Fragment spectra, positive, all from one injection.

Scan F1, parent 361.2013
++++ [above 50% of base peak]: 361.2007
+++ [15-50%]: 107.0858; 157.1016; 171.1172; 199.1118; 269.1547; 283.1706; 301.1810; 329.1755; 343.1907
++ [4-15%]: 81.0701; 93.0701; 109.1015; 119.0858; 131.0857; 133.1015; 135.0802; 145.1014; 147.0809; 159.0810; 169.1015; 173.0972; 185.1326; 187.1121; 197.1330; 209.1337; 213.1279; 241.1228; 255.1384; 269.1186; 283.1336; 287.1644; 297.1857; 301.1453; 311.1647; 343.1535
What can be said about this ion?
Composition C21H29O5+; not identified further. Estimated probability 1.00. Observed at 8.8 min.

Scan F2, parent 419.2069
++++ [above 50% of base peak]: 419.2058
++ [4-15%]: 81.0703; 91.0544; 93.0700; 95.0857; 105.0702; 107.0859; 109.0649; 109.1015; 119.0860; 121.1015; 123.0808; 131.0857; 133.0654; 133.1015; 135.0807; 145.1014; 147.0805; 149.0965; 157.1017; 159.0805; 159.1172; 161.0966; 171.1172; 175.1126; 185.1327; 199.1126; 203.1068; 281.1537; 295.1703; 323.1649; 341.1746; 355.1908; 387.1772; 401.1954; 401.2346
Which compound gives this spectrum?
Composition C23H31O7+; not identified further. Estimated probability 0.96. Observed at 8.8 min.

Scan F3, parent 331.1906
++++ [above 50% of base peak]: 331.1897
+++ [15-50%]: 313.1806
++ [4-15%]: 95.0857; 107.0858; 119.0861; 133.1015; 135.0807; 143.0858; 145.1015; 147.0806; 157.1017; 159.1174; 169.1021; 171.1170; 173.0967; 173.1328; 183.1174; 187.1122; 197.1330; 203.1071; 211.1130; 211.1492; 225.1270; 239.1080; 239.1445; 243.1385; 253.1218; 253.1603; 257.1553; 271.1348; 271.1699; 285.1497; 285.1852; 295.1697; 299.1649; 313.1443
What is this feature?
Composition C20H27O4+; not identified further. Estimated probability 0.99. Observed at 8.7 min.

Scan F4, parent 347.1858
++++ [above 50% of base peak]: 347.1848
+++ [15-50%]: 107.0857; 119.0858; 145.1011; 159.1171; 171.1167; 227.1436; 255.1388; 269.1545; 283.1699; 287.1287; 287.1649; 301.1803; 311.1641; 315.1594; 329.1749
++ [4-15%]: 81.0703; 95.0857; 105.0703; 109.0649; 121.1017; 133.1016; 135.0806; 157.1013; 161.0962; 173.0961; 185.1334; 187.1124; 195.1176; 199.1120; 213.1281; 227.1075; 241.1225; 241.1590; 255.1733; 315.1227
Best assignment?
Composition C20H27O5+; not identified further. Estimated probability 0.99. Observed at 8.7 min.

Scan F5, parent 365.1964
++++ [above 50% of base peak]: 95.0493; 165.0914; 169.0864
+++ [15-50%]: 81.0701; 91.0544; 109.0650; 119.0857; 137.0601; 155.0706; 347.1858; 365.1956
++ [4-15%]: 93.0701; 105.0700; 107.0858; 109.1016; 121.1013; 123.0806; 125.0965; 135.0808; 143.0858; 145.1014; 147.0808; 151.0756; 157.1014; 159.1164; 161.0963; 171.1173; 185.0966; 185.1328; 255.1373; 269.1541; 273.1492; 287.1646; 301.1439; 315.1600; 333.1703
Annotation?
Composition C20H29O6+; not identified further. Estimated probability 1.00. Observed at 8.7 min.

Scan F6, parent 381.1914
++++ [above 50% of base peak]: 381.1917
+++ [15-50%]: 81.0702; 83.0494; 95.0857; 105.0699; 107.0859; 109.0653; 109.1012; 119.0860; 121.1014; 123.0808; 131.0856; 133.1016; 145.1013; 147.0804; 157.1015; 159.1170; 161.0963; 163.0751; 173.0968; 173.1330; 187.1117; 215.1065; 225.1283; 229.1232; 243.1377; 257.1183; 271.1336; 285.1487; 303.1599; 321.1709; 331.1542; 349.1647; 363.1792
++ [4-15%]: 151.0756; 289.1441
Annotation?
C20H29O7+; most likely C20H28O7 as [M+H]+. No structure assigned. Estimated probability 0.93. Observed at 8.7 min.

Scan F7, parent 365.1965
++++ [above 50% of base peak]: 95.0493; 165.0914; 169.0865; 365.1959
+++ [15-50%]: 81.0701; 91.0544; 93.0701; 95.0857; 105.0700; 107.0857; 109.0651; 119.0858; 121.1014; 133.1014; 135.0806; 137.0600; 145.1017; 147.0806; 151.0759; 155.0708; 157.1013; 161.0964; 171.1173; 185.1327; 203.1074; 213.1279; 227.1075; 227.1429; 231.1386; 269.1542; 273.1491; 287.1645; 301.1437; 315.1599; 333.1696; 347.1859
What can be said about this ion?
Composition C20H29O6+; not identified further. Estimated probability 1.00. Observed at 8.8 min.

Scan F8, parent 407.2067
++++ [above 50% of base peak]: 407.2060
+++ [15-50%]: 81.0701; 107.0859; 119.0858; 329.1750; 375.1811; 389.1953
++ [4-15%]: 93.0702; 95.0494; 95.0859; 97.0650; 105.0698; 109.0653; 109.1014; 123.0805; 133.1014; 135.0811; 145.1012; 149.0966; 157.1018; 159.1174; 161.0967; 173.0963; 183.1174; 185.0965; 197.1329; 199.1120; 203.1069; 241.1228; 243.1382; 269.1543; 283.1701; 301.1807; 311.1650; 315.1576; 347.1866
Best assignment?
Main product ions: 329.1750 C20H25O4+, 119.0858 C9H11+, 81.0701 C6H9+. C22H31O7+; most likely C22H30O7 as [M+H]+. No structure assigned. Estimated probability 0.87. Observed at 8.7 min.

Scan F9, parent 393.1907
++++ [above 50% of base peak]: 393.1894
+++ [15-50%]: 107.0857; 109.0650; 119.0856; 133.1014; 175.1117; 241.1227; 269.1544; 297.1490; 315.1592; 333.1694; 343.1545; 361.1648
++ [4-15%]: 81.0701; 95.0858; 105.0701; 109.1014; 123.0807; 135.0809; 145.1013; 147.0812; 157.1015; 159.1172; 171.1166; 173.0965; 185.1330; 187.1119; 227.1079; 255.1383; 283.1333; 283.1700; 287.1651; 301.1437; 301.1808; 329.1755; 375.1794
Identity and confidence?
Assigned ions: 361.1648 C20H25O6+, 315.1592 C19H23O4+, 133.1014 C10H13+. Composition C21H29O7+; not identified further. Estimated probability 0.97. Observed at 8.8 min.

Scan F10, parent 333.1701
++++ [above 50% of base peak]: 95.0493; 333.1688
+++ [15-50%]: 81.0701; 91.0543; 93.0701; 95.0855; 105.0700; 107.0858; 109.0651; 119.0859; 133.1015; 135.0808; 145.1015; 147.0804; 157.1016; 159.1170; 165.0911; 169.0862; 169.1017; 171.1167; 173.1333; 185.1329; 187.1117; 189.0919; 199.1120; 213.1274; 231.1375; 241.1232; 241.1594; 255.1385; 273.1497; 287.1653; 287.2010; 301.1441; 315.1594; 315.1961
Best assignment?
Composition C19H25O5+; not identified further. Estimated probability 0.99. Observed at 8.7 min.

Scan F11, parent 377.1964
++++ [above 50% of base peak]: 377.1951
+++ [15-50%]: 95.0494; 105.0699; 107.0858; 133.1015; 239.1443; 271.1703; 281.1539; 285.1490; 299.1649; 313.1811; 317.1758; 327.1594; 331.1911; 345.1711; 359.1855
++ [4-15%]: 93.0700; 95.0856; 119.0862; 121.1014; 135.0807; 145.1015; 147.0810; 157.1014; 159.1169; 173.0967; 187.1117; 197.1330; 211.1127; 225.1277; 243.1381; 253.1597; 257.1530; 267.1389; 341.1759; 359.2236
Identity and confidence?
Composition C21H29O6+; not identified further. Estimated probability 1.00. Observed at 8.8 min.
Chance of each structure for C21H28O6 [M+H]+: picrasin B, COC1=C(C)C2CC(=O)OC3CC4C(C)CC(O)C(=O)C4(C)C(C1=O)C32C, p=11% | COC1=CC(C)C2CC3OC(=O)CC4C(C)C(=O)C(O)C(C2(C)C1=O)C34C, p=5% | none of these, p=84%

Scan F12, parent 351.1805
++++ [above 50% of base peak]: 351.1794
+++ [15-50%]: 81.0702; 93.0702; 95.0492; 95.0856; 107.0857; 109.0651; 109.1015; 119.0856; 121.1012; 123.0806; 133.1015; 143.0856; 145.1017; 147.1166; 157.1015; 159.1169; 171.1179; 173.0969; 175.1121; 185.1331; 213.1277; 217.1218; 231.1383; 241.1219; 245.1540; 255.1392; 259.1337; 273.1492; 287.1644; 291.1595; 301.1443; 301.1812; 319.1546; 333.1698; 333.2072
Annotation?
Peaks explained: 333.1698 C19H25O5+, 273.1492 C17H21O3+. C19H27O6+; most likely C19H26O6 as [M+H]+. No structure assigned. Estimated probability 0.87. Observed at 8.7 min.

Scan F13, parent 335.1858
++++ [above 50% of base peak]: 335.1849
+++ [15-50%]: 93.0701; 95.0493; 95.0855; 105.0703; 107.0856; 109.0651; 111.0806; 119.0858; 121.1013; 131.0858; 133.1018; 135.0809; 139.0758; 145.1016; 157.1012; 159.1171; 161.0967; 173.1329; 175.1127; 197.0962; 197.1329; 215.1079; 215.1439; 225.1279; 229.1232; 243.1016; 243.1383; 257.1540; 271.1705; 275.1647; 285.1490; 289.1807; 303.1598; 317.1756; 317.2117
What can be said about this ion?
Main product ions: 317.1756 C19H25O4+, 303.1598 C18H23O4+, 257.1540 C17H21O2+, 243.1383 C16H19O2+. Composition C19H27O5+; not identified further. Estimated probability 1.00. Observed at 8.8 min.

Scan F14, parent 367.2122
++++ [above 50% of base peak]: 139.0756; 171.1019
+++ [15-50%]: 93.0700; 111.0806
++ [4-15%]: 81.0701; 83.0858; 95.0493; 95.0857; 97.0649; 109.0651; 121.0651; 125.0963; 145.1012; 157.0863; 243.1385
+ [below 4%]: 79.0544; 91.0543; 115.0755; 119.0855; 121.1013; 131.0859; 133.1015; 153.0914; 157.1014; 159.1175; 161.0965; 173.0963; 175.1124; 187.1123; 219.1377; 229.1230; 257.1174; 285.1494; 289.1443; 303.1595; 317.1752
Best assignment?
Peaks explained: 171.1019 C9H15O3+, 139.0756 C8H11O2+, 111.0806 C7H11O+, 95.0857 C7H11+, 95.0493 C6H7O+, 93.0700 C7H9+. Composition C20H31O6+; not identified further. Estimated probability 1.00. Observed at 8.7 min.

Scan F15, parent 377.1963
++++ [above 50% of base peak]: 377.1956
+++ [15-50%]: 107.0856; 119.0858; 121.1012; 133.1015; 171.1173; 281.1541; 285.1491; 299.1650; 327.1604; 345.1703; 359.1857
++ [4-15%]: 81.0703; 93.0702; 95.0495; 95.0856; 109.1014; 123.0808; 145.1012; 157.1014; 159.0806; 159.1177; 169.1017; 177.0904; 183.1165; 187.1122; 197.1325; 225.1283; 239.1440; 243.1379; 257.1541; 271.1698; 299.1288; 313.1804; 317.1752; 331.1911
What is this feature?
Composition C21H29O6+; not identified further. Estimated probability 1.00. Observed at 8.9 min.

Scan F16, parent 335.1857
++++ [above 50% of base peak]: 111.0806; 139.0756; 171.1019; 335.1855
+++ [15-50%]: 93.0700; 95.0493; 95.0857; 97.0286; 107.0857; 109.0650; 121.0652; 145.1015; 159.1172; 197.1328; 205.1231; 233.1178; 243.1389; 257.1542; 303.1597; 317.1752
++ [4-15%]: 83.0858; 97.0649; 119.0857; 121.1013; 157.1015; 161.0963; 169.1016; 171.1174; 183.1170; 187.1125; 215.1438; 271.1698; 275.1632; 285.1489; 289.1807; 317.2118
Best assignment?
Fragment formulas: 303.1597 C18H23O4+, 233.1178 C14H17O3+, 171.1019 C9H15O3+, 139.0756 C8H11O2+, 111.0806 C7H11O+, 93.0700 C7H9+. Composition C19H27O5+; not identified further. Estimated probability 0.99. Observed at 8.7 min.

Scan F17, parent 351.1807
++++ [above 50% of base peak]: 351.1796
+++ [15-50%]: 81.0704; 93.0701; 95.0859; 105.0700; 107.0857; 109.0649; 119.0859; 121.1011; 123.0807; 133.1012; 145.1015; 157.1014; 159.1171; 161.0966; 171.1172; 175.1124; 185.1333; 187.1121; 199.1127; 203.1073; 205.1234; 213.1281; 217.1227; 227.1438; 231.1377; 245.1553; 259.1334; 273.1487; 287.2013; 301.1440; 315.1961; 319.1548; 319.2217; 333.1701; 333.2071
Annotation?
Composition C19H27O6+; not identified further. Estimated probability 0.99. Observed at 8.8 min.

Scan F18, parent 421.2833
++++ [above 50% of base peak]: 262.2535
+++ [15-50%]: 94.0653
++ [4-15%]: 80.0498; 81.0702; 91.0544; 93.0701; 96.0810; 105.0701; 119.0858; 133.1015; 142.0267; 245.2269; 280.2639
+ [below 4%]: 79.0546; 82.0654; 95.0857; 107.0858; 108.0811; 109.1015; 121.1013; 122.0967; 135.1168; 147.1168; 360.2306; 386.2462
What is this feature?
C20H42N2O5P+; most likely C20H41N2O5P as [M+H]+. No structure assigned. Estimated probability 0.98. Observed at 8.7 min.
Chance of each structure for C20H41N2O5P [M+H]+: CCCCCCCCCC=CCCC=CC(O)C(N)COP(=O)(O)OCCN (in silico), p=16% | none of these, p=84%

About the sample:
Source given for the study: environmental samples
Instrument: Q Exactive
Study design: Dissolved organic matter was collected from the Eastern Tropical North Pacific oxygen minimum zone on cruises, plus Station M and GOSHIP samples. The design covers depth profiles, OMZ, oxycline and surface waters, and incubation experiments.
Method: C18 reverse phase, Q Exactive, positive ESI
Setting: Station M
Material: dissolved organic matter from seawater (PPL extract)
Extract: solid phase extraction (PPL), methanol
Project: Lab ETNP 2017 and 2018
Keywords: DOM, marine metabolomes
